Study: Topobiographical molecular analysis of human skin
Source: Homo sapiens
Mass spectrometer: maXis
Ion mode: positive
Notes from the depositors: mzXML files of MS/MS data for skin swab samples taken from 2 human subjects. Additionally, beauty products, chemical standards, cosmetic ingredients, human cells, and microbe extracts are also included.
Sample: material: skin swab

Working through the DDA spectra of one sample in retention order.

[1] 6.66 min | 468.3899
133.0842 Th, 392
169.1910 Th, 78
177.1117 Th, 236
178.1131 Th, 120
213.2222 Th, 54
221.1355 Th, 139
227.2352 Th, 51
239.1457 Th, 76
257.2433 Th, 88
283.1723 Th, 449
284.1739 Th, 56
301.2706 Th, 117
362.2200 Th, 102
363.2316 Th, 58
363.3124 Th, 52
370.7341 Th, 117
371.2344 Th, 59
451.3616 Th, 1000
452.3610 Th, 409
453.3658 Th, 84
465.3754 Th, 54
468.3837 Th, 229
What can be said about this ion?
Ion formula C24H54NO7+; adduct and structure open. Likely class: Organooxygen compounds. Estimated probability 0.97.
Fragment ions: 468.3837 = C24H54NO7+ precursor | 452.3610 = C23H50NO7+ (CH4 lost) | 451.3616 = C24H51O7+ (NH3 lost) | 283.1723 = C12H27O7+ | 257.2433 = C16H33O2+ | 239.1457 = C10H23O6+ | 227.2352 = C15H31O+ | 213.2222 = C14H29O+

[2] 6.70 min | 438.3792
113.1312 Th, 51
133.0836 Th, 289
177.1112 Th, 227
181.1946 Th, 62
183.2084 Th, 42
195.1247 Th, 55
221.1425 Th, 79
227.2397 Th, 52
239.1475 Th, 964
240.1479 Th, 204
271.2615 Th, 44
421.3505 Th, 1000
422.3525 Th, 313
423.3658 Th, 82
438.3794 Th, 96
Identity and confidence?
C23H52NO6+; most likely C23H48O6 as [M+NH4]+. No structure assigned. Estimated probability 0.93.
Fragment ions: 438.3794 = C23H52NO6+ precursor | 421.3505 = C23H49O6+ (NH3 lost) | 239.1475 = C10H23O6+ | 183.2084 = C13H27+ | 181.1946 = C13H25+ | 113.1312 = C8H17+
Candidates for C23H48O6 [M+NH4]+, with the chance of each: 2-[2-[2-[2-(2-tridecoxyethoxy)ethoxy]ethoxy]ethoxy]ethanol, CCCCCCCCCCCCCOCCOCCOCCOCCOCCO, p=0.37 | CCCCCCCCCCC(C)COCCOCCOCCOCCOCCO (in silico), p=0.03 | none of these, p=0.60

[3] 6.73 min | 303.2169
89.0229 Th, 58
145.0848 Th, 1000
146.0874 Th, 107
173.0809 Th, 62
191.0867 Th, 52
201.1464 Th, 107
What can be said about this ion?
C16H31O5+; most likely C16H30O5 as [M+H]+. No structure assigned. Estimated probability 0.94.
Fragment ions: 201.1464 = C11H21O3+ | 173.0809 = C8H13O4+ | 145.0848 = C7H13O3+ | 89.0229 = C3H5O3+
Candidates for C16H30O5 [M+H]+, with the chance of each: dibutyl 2-butoxybutanedioate, CCCCOC(=O)CC(OCCCC)C(=O)OCCCC, p=0.31 | bis(2-methylpropyl) 2-(2-methylpropoxy)butanedioate, CC(C)COC(=O)CC(OCC(C)C)C(=O)OCC(C)C, p=0.08 | none of these, p=0.61

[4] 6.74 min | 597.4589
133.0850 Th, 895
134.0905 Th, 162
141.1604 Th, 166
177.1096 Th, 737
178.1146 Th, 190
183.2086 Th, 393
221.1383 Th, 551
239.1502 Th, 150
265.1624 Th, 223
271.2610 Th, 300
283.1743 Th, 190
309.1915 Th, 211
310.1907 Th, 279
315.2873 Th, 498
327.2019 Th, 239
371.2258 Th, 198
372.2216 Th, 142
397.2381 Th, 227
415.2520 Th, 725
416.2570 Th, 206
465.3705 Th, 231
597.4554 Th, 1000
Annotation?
C31H65O10+; most likely C31H64O10 as [M+H]+. No structure assigned. Estimated probability 0.90.
Fragment ions: 597.4554 = C31H65O10+ precursor | 465.3705 = C25H53O7+ | 415.2520 = C18H39O10+ | 397.2381 = C18H37O9+ | 371.2258 = C16H35O9+ | 327.2019 = C14H31O8+ | 315.2873 = C19H39O3+ | 309.1915 = C14H29O7+ | 283.1743 = C12H27O7+ | 271.2610 = C17H35O2+ | 265.1624 = C12H25O6+ | 239.1502 = C10H23O6+ | 221.1383 = C10H21O5+ | 183.2086 = C13H27+ | 177.1096 = C8H17O4+ | 133.0850 = C6H13O3+
Candidates for C31H64O10 [M+H]+, with the chance of each: CCCCCCCCCCCCCOCCOCCOCCOCCOCCOCCOCCOCCOCCO, p=0.16 | CC(C)CCCCCCCCCCOCCOCCOCCOCCOCCOCCOCCOCCOCCO, p=0.05 | none of these, p=0.79

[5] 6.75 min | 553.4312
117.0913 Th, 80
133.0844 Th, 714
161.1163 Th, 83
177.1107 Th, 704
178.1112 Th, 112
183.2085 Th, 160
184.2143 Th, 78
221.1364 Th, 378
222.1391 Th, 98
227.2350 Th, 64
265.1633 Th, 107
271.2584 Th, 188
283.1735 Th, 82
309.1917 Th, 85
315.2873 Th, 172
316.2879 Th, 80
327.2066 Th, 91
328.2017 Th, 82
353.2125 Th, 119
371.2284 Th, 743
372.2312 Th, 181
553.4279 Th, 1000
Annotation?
C29H61O9+; most likely C29H60O9 as [M+H]+. No structure assigned. Estimated probability 0.93.
Fragment ions: 553.4279 = C29H61O9+ precursor | 371.2284 = C16H35O9+ | 353.2125 = C16H33O8+ | 315.2873 = C19H39O3+ | 309.1917 = C14H29O7+ | 283.1735 = C12H27O7+ | 265.1633 = C12H25O6+ | 227.2350 = C15H31O+ | 221.1364 = C10H21O5+ | 183.2085 = C13H27+ | 177.1107 = C8H17O4+ | 161.1163 = C8H17O3+ | 133.0844 = C6H13O3+ | 117.0913 = C6H13O2+
Candidates for C29H60O9 [M+H]+, with the chance of each: CCCCCCCCCCCCCOCCOCCOCCOCCOCCOCCOCCOCCO, p=0.36 | CC(C)CCCCCCCCCCOCCOCCOCCOCCOCCOCCOCCOCCO, p=0.05 | none of these, p=0.59

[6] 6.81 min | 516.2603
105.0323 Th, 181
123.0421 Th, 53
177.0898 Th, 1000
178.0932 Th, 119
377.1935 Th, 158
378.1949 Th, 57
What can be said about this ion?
C28H38NO8+; most likely C28H34O8 as [M+NH4]+. No structure assigned. Estimated probability 0.91.
Fragment ions: 377.1935 = C21H29O6+ | 177.0898 = C11H13O2+ | 123.0421 = C7H7O2+ | 105.0323 = C7H5O+

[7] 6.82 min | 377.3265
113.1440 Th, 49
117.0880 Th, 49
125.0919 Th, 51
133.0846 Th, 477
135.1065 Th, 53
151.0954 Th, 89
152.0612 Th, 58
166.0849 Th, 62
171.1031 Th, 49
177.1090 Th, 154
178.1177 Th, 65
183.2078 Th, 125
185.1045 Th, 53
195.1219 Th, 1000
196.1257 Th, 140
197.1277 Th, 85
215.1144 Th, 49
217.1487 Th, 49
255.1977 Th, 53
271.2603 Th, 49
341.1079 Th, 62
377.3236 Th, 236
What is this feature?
C21H45O5+; most likely C21H44O5 as [M+H]+. No structure assigned. Likely class: Organooxygen compounds. Estimated probability 0.91.
Fragment ions: 377.3236 = C21H45O5+ precursor | 271.2603 = C17H35O2+ | 195.1219 = C8H19O5+ | 183.2078 = C13H27+ | 151.0954 = C6H15O4+
Candidates for C21H44O5 [M+H]+, with the chance of each: 2-[2-[2-(2-tridecoxyethoxy)ethoxy]ethoxy]ethanol, CCCCCCCCCCCCCOCCOCCOCCOCCO, p=0.38 | 2-[2-[2-(2-tridecan-6-yloxyethoxy)ethoxy]ethoxy]ethanol, CCCCCCCC(CCCCC)OCCOCCOCCOCCO, p=0.04 | none of these, p=0.58

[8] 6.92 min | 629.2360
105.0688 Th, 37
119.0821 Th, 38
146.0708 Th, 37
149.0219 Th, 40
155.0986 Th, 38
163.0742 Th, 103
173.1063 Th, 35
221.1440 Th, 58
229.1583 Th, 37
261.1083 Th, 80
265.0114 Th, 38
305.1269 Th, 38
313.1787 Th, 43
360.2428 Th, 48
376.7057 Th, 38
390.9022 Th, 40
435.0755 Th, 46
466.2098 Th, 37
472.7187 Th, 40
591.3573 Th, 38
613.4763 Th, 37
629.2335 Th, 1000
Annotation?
C34H38NaO10+; most likely C34H38O10 as [M+Na]+. No structure assigned. This ion alone may not settle the call. Estimated probability 0.91.
Fragment ions: 629.2335 = C34H38NaO10+ precursor | 229.1583 = C16H21O+ | 163.0742 = C10H11O2+

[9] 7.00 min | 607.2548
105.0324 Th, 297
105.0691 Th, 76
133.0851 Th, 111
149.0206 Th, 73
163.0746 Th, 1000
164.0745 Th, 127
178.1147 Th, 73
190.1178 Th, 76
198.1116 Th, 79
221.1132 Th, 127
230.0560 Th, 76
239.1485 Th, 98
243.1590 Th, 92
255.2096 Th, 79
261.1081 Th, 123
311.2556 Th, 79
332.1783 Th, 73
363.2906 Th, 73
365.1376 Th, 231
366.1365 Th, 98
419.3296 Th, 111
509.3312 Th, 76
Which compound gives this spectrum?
Ion formula C34H39O10+; adduct and structure open. This ion alone may not settle the call. Estimated probability 0.92.
Fragment ions: 365.1376 = C22H21O5+ | 261.1081 = C15H17O4+ | 255.2096 = C19H27+ | 243.1590 = C13H23O4+ | 239.1485 = C10H23O6+ | 163.0746 = C10H11O2+ | 149.0206 = C8H5O3+ | 105.0691 = C8H9+ | 105.0324 = C7H5O+

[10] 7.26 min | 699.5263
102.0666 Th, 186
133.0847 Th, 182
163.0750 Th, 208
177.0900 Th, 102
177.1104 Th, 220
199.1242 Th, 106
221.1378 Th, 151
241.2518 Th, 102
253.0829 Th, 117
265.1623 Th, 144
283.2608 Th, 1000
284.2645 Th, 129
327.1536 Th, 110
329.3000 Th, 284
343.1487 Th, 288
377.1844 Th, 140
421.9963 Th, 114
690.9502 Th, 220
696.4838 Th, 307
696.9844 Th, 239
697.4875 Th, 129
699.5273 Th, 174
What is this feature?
Ion formula C36H75O12+; adduct and structure open. This ion alone may not settle the call. Estimated probability 0.96.
Fragment ions: 699.5273 = C36H75O12+ precursor | 329.3000 = C20H41O3+ | 283.2608 = C18H35O2+ | 265.1623 = C12H25O6+ | 241.2518 = C16H33O+ | 221.1378 = C10H21O5+ | 177.1104 = C8H17O4+ | 177.0900 = C11H13O2+ | 163.0750 = C10H11O2+ | 133.0847 = C6H13O3+

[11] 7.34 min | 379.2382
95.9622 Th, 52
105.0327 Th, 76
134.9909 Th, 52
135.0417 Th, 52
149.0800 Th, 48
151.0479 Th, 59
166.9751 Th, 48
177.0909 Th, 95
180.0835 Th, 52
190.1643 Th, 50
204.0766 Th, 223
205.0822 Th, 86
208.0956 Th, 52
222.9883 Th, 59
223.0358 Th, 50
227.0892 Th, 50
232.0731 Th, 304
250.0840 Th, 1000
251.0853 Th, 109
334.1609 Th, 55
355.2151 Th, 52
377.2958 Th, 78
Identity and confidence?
Octocrylene, CCCCC(CC)COC(=O)C(C#N)=C(c1ccccc1)c1ccccc1 or a close isomer (C24H27NO2, [M+NH4]+). Estimated probability 0.94.
Fragment ions: 250.0840 = C16H12NO2+ | 177.0909 = C11H13O2+ | 151.0479 = C7H7N2O2+ | 135.0417 = C8H7O2+ | 105.0327 = C7H5O+
Candidates for C24H27NO2 [M+NH4]+, with the chance of each: Octocrylene, CCCCC(CC)COC(=O)C(C#N)=C(c1ccccc1)c1ccccc1, p=0.37 | octan-2-yl 2-cyano-3,3-diphenylprop-2-enoate, CCCCCCC(C)OC(=O)C(C#N)=C(c1ccccc1)c1ccccc1, p=0.15 | octyl 2-cyano-3,3-diphenylprop-2-enoate, CCCCCCCCOC(=O)C(C#N)=C(c1ccccc1)c1ccccc1, p=0.03 | none of these, p=0.45

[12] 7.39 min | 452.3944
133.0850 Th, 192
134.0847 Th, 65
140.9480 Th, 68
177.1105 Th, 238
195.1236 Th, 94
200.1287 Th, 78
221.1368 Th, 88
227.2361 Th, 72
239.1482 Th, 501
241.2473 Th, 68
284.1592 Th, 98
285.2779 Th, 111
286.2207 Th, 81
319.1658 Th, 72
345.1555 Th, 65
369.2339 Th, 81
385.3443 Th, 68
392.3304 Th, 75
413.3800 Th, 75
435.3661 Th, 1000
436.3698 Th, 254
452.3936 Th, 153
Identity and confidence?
C24H54NO6+; most likely C24H50O6 as [M+NH4]+. No structure assigned. Likely class: Organooxygen compounds. Estimated probability 0.90.
Fragment ions: 452.3936 = C24H54NO6+ precursor | 435.3661 = C24H51O6+ (NH3 lost) | 392.3304 = C21H46NO5+ (C3H8O lost) | 239.1482 = C10H23O6+ | 227.2361 = C15H31O+ | 200.1287 = C10H18NO3+
Candidates for C24H50O6 [M+NH4]+, with the chance of each: CCCCCCCCCCCCCCOCCOCCOCCOCCOCCO, p=0.52 | none of these, p=0.48
